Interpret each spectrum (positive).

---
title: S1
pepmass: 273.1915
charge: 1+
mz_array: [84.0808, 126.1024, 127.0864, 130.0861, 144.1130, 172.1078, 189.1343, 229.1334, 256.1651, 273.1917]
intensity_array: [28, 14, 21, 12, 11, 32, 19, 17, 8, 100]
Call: Level 3: related to the [M+H]+ ion of Arg-C5:0, CCCCC(=O)NC(CCCN=C(N)N)C(=O)O, with +CH2 (+14.0157 Da). Ion C12H25N4O3+, neutral C12H24N4O3. The link is tentative. Elutes at 0.7 min.
Fragment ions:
  84.0808 C5H10N+
  126.1024 C6H12N3+
  127.0864 C6H11N2O+
  130.0861 C6H12NO2+
  144.1130 C6H14N3O+
  172.1078 C7H14N3O2+
  189.1343 C7H17N4O2+ loss of C5H8O
  256.1651 C12H22N3O3+ loss of NH3
  273.1917 C12H25N4O3+ precursor

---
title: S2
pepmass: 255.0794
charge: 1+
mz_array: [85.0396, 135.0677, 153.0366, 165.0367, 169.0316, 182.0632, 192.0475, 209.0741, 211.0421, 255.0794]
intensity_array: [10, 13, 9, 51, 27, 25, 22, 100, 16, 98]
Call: Likely formula C11H14N2O3S ([M+H]+, ion C11H15N2O3S+). Likely class: Carboxylic acids and derivatives. Estimated probability 0.98. Elutes at 0.7 min.
Fragment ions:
  85.0396 C3H5N2O+
  135.0677 C8H9NO+•
  153.0366 C8H9OS+
  165.0367 C9H9OS+ loss of C2H6N2O2
  169.0316 C8H9O2S+ loss of C3H6N2O
  182.0632 C9H12NOS+ loss of C2H3NO2
  192.0475 C10H10NOS+ loss of CH5NO2
  209.0741 C10H13N2OS+ loss of CH2O2
  211.0421 C10H11O3S+ loss of CH4N2
  255.0794 C11H15N2O3S+ precursor
Candidates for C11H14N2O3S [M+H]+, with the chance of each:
  0.11 CSc1cc(CC(N=CN)C(=O)O)ccc1O (in silico)
  0.89 other

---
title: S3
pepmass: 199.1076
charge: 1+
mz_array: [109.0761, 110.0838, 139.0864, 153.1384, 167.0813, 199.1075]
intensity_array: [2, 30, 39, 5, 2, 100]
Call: Composition C9H15N2O3+; not identified further. Estimated probability 1.00. Elutes at 0.7 min.
Fragment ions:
  109.0761 C6H9N2+ loss of C3H6O3
  139.0864 C7H11N2O+ loss of C2H4O2
  167.0813 C8H11N2O2+ loss of CH4O
  199.1075 C9H15N2O3+ precursor

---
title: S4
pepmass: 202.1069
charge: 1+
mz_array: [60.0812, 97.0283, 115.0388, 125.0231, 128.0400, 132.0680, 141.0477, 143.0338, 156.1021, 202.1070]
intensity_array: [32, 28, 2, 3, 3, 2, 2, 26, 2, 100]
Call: Composition C9H16NO4+; not identified further. Estimated probability 0.99. Elutes at 0.7 min.
Fragment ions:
  60.0812 C3H10N+
  97.0283 C5H5O2+
  115.0388 C5H7O3+ loss of C4H9NO
  125.0231 C6H5O3+ loss of C3H11NO
  143.0338 C6H7O4+ loss of C3H9N
  156.1021 C8H14NO2+ loss of CH2O2
  202.1070 C9H16NO4+ precursor
Candidates, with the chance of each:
  0.18 [(2R,3R)-2,3-dicarboxycyclopropyl]methyl-trimethylazanium, C[N+](C)(C)CC1C(C(=O)[O-])C1C(=O)O as [M+H]+
  0.04 C[N+](C)(C)CCC(=CC(=O)O)C(=O)O as [M]+ (in silico)
  0.78 other

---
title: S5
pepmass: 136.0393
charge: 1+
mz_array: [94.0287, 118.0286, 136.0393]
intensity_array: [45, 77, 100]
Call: Composition C7H6NO2+; not identified further. Possibly formed in the source. Estimated probability 0.99. Elutes at 0.8 min.
Fragment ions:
  94.0287 C5H4NO+ loss of C2H2O
  118.0286 C7H4NO+ loss of H2O
  136.0393 C7H6NO2+ precursor

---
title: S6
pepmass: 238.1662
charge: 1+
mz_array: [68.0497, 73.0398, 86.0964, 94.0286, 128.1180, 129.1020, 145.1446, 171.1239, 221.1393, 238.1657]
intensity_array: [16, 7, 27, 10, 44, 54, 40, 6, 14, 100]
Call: Likely formula C11H19N5O ([M+H]+, ion C11H20N5O+). Estimated probability 0.98. Elutes at 0.8 min.
Fragment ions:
  68.0497 C4H6N+
  73.0398 C2H5N2O+
  86.0964 C5H12N+
  94.0286 C5H4NO+
  128.1180 C6H14N3+
  129.1020 C6H13N2O+
  145.1446 C6H17N4+ loss of C5H3NO
  171.1239 C7H15N4O+ loss of C4H5N
  238.1657 C11H20N5O+ precursor
Candidates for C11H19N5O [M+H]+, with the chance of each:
  0.20 N=C(N)NCCCCCNC(=O)c1ccc[nH]1 (in silico)
  0.80 other

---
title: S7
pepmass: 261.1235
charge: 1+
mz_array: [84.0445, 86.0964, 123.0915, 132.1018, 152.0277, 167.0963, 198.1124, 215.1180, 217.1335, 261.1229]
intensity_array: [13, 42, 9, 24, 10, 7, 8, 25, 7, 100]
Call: Likely formula C14H16N2O3 ([M+H]+, ion C14H17N2O3+). Likely class: Carboxylic acids and derivatives. Estimated probability 0.82. Elutes at 0.8 min.
Fragment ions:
  84.0445 C4H6NO+
  86.0964 C5H12N+
  123.0915 C7H11N2+
  215.1180 C13H15N2O+ loss of CH2O2
  217.1335 C13H17N2O+ loss of CO2
  261.1229 C14H17N2O3+ precursor

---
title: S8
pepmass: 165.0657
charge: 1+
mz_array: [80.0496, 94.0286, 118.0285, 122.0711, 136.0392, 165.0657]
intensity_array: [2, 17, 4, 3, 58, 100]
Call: Composition C8H9N2O2+; not identified further. Estimated probability 1.00. Elutes at 0.8 min.
Fragment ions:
  80.0496 C5H6N+ loss of C3H3NO2
  94.0286 C5H4NO+ loss of C3H5NO
  118.0285 C7H4NO+ loss of CH5NO
  136.0392 C7H6NO2+ loss of CH3N
  165.0657 C8H9N2O2+ precursor

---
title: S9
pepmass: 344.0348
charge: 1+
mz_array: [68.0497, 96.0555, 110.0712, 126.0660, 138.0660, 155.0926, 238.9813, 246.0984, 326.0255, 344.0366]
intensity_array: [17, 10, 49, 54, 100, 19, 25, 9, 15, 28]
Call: Likely formula C11H14BrN5O3 ([M+H]+, ion C11H15BrN5O3+). Likely class: Carboxylic acids and derivatives. Estimated probability 0.97. Elutes at 0.8 min.
Fragment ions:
  68.0497 C4H6N+
  96.0555 C4H6N3+
  110.0712 C5H8N3+
  126.0660 C5H8N3O+
  138.0660 C6H8N3O+
  155.0926 C6H11N4O+
  238.9813 C9H8BrN2O+
  246.0984 C11H12N5O2+ loss of H3BrO
  344.0366 C11H15BrN5O3+ precursor

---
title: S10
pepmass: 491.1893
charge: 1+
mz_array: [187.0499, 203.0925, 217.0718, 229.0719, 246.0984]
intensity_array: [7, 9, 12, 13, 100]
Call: Composition C22H23N10O4+; not identified further. Estimated probability 0.98. Elutes at 0.9 min.
Fragment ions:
  187.0499 C10H7N2O2+
  203.0925 C10H11N4O+
  217.0718 C10H9N4O2+
  229.0719 C11H9N4O2+
  246.0984 C11H12N5O2+

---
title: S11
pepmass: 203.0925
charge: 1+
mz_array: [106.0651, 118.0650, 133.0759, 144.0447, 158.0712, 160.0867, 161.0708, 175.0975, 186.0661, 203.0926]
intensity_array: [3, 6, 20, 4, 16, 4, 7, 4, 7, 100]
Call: Composition C10H11N4O+; not identified further. Estimated probability 1.00. Elutes at 0.9 min.
Fragment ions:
  106.0651 C7H8N+ loss of C3H3N3O
  118.0650 C8H8N+ loss of C2H3N3O
  133.0759 C8H9N2+ loss of C2H2N2O
  144.0447 C9H6NO+ loss of CH5N3
  158.0712 C9H8N3+ loss of CH3NO
  160.0867 C9H10N3+ loss of HNCO
  161.0708 C9H9N2O+ loss of CH2N2
  175.0975 C9H11N4+ loss of CO
  186.0661 C10H8N3O+ loss of NH3
  203.0926 C10H11N4O+ precursor

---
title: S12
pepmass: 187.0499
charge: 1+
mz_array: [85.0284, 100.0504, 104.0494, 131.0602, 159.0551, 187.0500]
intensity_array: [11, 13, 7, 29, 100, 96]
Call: Composition C10H7N2O2+; not identified further. Estimated probability 0.99. Elutes at 0.9 min.
Fragment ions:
  104.0494 C7H6N+ loss of C3HNO2
  131.0602 C8H7N2+ loss of C2O2
  159.0551 C9H7N2O+ loss of CO
  187.0500 C10H7N2O2+ precursor

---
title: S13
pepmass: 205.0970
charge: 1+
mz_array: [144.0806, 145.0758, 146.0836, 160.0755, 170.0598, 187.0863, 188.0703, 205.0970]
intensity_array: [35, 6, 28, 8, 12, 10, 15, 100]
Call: Likely formula C11H12N2O2 ([M+H]+, ion C11H13N2O2+). Estimated probability 0.75. Elutes at 0.9 min.
Fragment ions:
  144.0806 C10H10N+ loss of CH3NO2
  145.0758 C9H9N2+ loss of C2H4O2
  146.0836 C9H10N2+•
  160.0755 C10H10NO+ loss of CH3NO
  170.0598 C11H8NO+ loss of H2O + NH3
  187.0863 C11H11N2O+ loss of H2O
  188.0703 C11H10NO2+ loss of NH3
  205.0970 C11H13N2O2+ precursor

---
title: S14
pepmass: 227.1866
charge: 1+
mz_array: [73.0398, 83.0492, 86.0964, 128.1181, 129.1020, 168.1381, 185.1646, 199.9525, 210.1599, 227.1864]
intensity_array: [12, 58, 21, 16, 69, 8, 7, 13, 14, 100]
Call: Likely formula C11H22N4O ([M+H]+, ion C11H23N4O+). Estimated probability 0.98. Elutes at 1.0 min.
Fragment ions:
  73.0398 C2H5N2O+
  83.0492 C5H7O+
  86.0964 C5H12N+
  128.1181 C6H14N3+ loss of C5H9NO
  129.1020 C6H13N2O+ loss of C5H10N2
  168.1381 C10H18NO+ loss of CH5N3
  185.1646 C10H21N2O+ loss of CH2N2
  210.1599 C11H20N3O+ loss of NH3
  227.1864 C11H23N4O+ precursor
Candidates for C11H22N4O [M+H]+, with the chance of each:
  0.15 CC(C)=CC(=O)NCCCCCNC(=N)N (in silico)
  0.85 other

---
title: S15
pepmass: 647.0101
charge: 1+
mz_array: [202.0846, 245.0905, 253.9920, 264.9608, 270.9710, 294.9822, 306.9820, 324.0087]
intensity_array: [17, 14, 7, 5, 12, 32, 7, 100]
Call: Composition C22H21Br2N10O4+; not identified further. Likely class: Pyrroloazepines. Estimated probability 0.98. Elutes at 1.0 min.
Fragment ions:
  202.0846 C10H10N4O+•
  245.0905 C11H11N5O2+•
  253.9920 C9H9BrN3O+
  264.9608 C10H6BrN2O2+
  270.9710 C9H8BrN2O3+
  294.9822 C10H8BrN4O2+
  306.9820 C11H8BrN4O2+
  324.0087 C11H11BrN5O2+

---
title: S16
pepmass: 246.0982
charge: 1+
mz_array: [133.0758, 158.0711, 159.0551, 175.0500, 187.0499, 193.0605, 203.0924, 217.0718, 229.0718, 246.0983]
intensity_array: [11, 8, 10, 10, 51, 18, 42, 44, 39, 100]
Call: Composition C11H12N5O2+; not identified further. Estimated probability 1.00. Elutes at 1.0 min.
Fragment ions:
  133.0758 C8H9N2+
  158.0711 C9H8N3+ loss of C2H4N2O2
  159.0551 C9H7N2O+ loss of C2H5N3O
  175.0500 C9H7N2O2+ loss of C2H5N3
  187.0499 C10H7N2O2+ loss of CH5N3
  203.0924 C10H11N4O+ loss of HNCO
  217.0718 C10H9N4O2+ loss of CH3N
  229.0718 C11H9N4O2+ loss of NH3
  246.0983 C11H12N5O2+ precursor

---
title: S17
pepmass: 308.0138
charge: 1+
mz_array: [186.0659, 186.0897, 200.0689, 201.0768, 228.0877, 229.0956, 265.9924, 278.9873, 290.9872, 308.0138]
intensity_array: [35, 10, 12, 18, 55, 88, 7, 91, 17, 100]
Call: Likely formula C11H10BrN5O ([M+H]+, ion C11H11BrN5O+). Estimated probability 0.99. Elutes at 1.0 min.
Fragment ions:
  186.0659 C10H8N3O+
  186.0897 C10H10N4+•
  200.0689 C10H8N4O+•
  201.0768 C10H9N4O+
  228.0877 C11H10N5O+ loss of HBr
  229.0956 C11H11N5O+•
  265.9924 C10H9BrN3O+ loss of CH2N2
  278.9873 C10H8BrN4O+ loss of CH3N
  290.9872 C11H8BrN4O+ loss of NH3
  308.0138 C11H11BrN5O+ precursor
Candidates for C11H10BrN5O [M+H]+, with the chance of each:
  0.11 2-debromostevensine, N=c1[nH]cc(C2=CCNC(=O)c3[nH]cc(Br)c32)[nH]1
  0.04 O=C1CN=c2c(Br)c(NC3=NCCN3)ccc2=N1
  0.85 other

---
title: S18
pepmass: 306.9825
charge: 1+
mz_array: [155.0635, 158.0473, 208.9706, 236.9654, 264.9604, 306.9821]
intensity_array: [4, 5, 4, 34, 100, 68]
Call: Composition C11H8BrN4O2+; not identified further. Another ion of the same compound would help confirm this. Estimated probability 0.93. Elutes at 1.1 min.
Fragment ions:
  208.9706 C8H6BrN2+ loss of C3H2N2O2
  236.9654 C9H6BrN2O+ loss of C2H2N2O
  264.9604 C10H6BrN2O2+ loss of CH2N2
  306.9821 C11H8BrN4O2+ precursor

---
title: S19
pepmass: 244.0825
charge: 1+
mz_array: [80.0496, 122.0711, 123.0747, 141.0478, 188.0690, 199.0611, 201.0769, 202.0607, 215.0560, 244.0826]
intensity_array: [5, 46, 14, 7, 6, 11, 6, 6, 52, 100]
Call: Likely formula C11H9N5O2 ([M+H]+, ion C11H10N5O2+). Estimated probability 0.98. Elutes at 1.1 min.
Fragment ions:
  80.0496 C5H6N+
  188.0690 C9H8N4O+•
  199.0611 C10H7N4O+ loss of CH3NO
  201.0769 C10H9N4O+ loss of HNCO
  202.0607 C10H8N3O2+ loss of CH2N2
  215.0560 C10H7N4O2+ loss of CH3N
  244.0826 C11H10N5O2+ precursor

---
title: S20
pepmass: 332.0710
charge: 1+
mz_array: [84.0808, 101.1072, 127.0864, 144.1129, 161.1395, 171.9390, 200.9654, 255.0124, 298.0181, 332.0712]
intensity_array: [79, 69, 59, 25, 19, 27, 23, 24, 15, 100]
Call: Likely formula C11H18BrN5O2 ([M+H]+, ion C11H19BrN5O2+). Likely class: Carboxylic acids and derivatives. Estimated probability 0.95. Elutes at 1.2 min.
Fragment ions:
  84.0808 C5H10N+
  101.1072 C5H13N2+
  127.0864 C6H11N2O+
  144.1129 C6H14N3O+
  161.1395 C6H17N4O+
  171.9390 C5H3BrNO+
  200.9654 C6H6BrN2O+
  255.0124 C10H12BrN2O+ loss of CH7N3O
  332.0712 C11H19BrN5O2+ precursor

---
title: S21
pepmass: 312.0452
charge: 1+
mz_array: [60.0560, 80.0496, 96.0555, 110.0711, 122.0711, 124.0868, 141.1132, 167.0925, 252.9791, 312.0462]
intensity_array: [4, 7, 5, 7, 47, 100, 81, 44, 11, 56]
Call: Likely formula C11H14BrN5O ([M+H]+, ion C11H15BrN5O+). Likely class: Carboxylic acids and derivatives. Estimated probability 0.96. Elutes at 1.4 min.
Fragment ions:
  80.0496 C5H6N+
  96.0555 C4H6N3+
  110.0711 C5H8N3+
  122.0711 C6H8N3+
  124.0868 C6H10N3+
  141.1132 C6H13N4+
  167.0925 C7H11N4O+
  312.0462 C11H15BrN5O+ precursor

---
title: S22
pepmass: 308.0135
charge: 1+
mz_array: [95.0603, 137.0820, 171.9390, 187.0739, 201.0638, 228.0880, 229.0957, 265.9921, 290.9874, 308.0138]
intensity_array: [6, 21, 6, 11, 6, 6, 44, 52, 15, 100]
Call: Likely formula C11H10BrN5O ([M+H]+, ion C11H11BrN5O+). Estimated probability 0.94. Elutes at 1.4 min.
Fragment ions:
  95.0603 C5H7N2+
  137.0820 C6H9N4+
  171.9390 C5H3BrNO+
  187.0739 C10H9N3O+•
  201.0638 C9H7N5O+•
  228.0880 C11H10N5O+ loss of HBr
  229.0957 C11H11N5O+•
  265.9921 C10H9BrN3O+ loss of CH2N2
  290.9874 C11H8BrN4O+ loss of NH3
  308.0138 C11H11BrN5O+ precursor

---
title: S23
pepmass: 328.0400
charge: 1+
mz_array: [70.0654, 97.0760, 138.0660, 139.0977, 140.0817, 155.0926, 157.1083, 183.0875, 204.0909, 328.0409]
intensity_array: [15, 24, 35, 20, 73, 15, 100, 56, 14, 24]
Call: Likely formula C11H14BrN5O2 ([M+H]+, ion C11H15BrN5O2+). Estimated probability 0.91. Elutes at 1.4 min.
Fragment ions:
  70.0654 C4H8N+
  97.0760 C5H9N2+
  138.0660 C6H8N3O+
  139.0977 C6H11N4+
  140.0817 C6H10N3O+
  155.0926 C6H11N4O+
  157.1083 C6H13N4O+
  183.0875 C7H11N4O2+
  328.0409 C11H15BrN5O2+ precursor
Candidates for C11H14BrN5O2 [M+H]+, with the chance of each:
  0.17 NC1=NC(CCCNC(=O)c2cc(Br)c[nH]2)C(=O)N1 (in silico)
  0.83 other

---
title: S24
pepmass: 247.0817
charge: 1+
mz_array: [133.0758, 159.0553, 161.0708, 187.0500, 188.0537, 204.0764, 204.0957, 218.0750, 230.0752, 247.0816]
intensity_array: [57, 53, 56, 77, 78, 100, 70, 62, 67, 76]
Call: Likely formula C11H10N4O3 ([M+H]+, ion C11H11N4O3+). Estimated probability 0.95. Elutes at 1.6 min.
Fragment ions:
  133.0758 C8H9N2+
  159.0553 C9H7N2O+ loss of C2H4N2O2
  161.0708 C9H9N2O+ loss of C2H2N2O2
  187.0500 C10H7N2O2+ loss of CH4N2O
  204.0764 C10H10N3O2+ loss of HNCO
  247.0816 C11H11N4O3+ precursor
Candidates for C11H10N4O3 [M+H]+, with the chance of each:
  0.10 Cc1ccccc1NN=C1C(=O)NC(=O)N=C1O
  0.08 OC1=NC(=C2CCN=C(O)c3[nH]ccc32)C(O)=N1
  0.82 other

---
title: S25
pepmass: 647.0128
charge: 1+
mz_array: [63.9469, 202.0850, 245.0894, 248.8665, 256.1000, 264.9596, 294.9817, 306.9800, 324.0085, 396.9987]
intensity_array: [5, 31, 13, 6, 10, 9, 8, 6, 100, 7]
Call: Composition C22H21Br2N10O4+; not identified further. Likely class: Pyrroloazepines. Estimated probability 0.98. Elutes at 1.7 min.
Fragment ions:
  202.0850 C10H10N4O+•
  245.0894 C9H9N8O+
  264.9596 C10H6BrN2O2+
  294.9817 C10H8BrN4O2+
  324.0085 C11H11BrN5O2+

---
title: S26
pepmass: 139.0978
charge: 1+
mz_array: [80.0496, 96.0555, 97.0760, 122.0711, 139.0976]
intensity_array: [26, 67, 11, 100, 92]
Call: Likely formula C6H10N4 ([M+H]+, ion C6H11N4+). Estimated probability 0.85. Elutes at 1.7 min.
Fragment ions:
  80.0496 C5H6N+ loss of CH5N3
  96.0555 C4H6N3+ loss of C2H5N
  97.0760 C5H9N2+ loss of CH2N2
  122.0711 C6H8N3+ loss of NH3
  139.0976 C6H11N4+ precursor

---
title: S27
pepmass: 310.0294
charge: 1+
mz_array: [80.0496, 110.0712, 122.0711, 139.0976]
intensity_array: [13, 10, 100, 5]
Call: N-[3-(2-amino-1H-imidazol-5-yl)prop-2-enyl]-4-bromo-1H-pyrrole-2-carboxamide, C11H12BrN5O, [M+H]+, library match (level 2). SMILES Nc1nc(C=CCNC(=O)c2cc(Br)c[nH]2)c[nH]1 No standard was run, so an isomer is possible. Elutes at 1.8 min.
Fragment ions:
  80.0496 C5H6N+
  110.0712 C5H8N3+ from *C=Cc1c[nH]c(N)n1
  122.0711 C6H8N3+ from *CC=Cc1c[nH]c(N)n1
  139.0976 C6H11N4+ from *NCC=Cc1c[nH]c(N)n1

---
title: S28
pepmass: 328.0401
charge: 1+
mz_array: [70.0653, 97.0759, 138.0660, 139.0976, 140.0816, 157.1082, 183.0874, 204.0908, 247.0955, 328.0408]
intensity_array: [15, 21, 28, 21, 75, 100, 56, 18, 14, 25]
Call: Likely formula C11H14BrN5O2 ([M+H]+, ion C11H15BrN5O2+). Estimated probability 0.91. Elutes at 1.8 min.
Fragment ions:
  70.0653 C4H8N+
  97.0759 C5H9N2+
  138.0660 C6H8N3O+
  139.0976 C6H11N4+
  140.0816 C6H10N3O+
  157.1082 C6H13N4O+
  183.0874 C7H11N4O2+
  328.0408 C11H15BrN5O2+ precursor
Candidates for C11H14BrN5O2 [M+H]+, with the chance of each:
  0.17 NC1=NC(CCCNC(=O)c2cc(Br)c[nH]2)C(=O)N1 (in silico)
  0.83 other

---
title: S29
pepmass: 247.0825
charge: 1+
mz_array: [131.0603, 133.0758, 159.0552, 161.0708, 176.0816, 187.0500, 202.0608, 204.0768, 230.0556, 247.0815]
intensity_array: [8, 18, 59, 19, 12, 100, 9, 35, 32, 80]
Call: Likely formula C11H10N4O3 ([M+H]+, ion C11H11N4O3+). Estimated probability 0.97. Elutes at 2.1 min.
Fragment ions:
  131.0603 C8H7N2+
  133.0758 C8H9N2+
  159.0552 C9H7N2O+ loss of C2H4N2O2
  161.0708 C9H9N2O+ loss of C2H2N2O2
  176.0816 C9H10N3O+ loss of C2HNO2
  187.0500 C10H7N2O2+ loss of CH4N2O
  202.0608 C10H8N3O2+ loss of CH3NO
  204.0768 C10H10N3O2+ loss of HNCO
  230.0556 C11H8N3O3+ loss of NH3
  247.0815 C11H11N4O3+ precursor
Candidates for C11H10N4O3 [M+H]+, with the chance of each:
  0.10 Cc1ccccc1NN=C1C(=O)NC(=O)N=C1O
  0.08 OC1=NC(=C2CCN=C(O)c3[nH]ccc32)C(O)=N1
  0.82 other

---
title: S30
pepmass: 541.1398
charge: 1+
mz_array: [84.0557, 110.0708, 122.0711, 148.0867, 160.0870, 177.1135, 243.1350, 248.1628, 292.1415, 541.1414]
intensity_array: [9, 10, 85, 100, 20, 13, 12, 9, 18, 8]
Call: [M+H]+ of C22H25BrN10O2; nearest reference c1c(Br)c[nH]c1C(=O)NCC1C(CNC(=O)c2ccc[nH]2)C(c2cnc(N)[nH]2)C1c1c[nH]c(N)n1, or a close isomer. Belongs to Organic acids and derivatives > Carboxylic acids and derivatives. Elutes at 2.1 min.
Fragment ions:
  110.0708 C5H8N3+
  122.0711 C6H8N3+
  148.0867 C8H10N3+
  160.0870 C9H10N3+
  243.1350 C12H15N6+
  541.1414 C22H26BrN10O2+ precursor

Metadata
Source given for the study: environmental samples
Instrument: Q Exactive
Method: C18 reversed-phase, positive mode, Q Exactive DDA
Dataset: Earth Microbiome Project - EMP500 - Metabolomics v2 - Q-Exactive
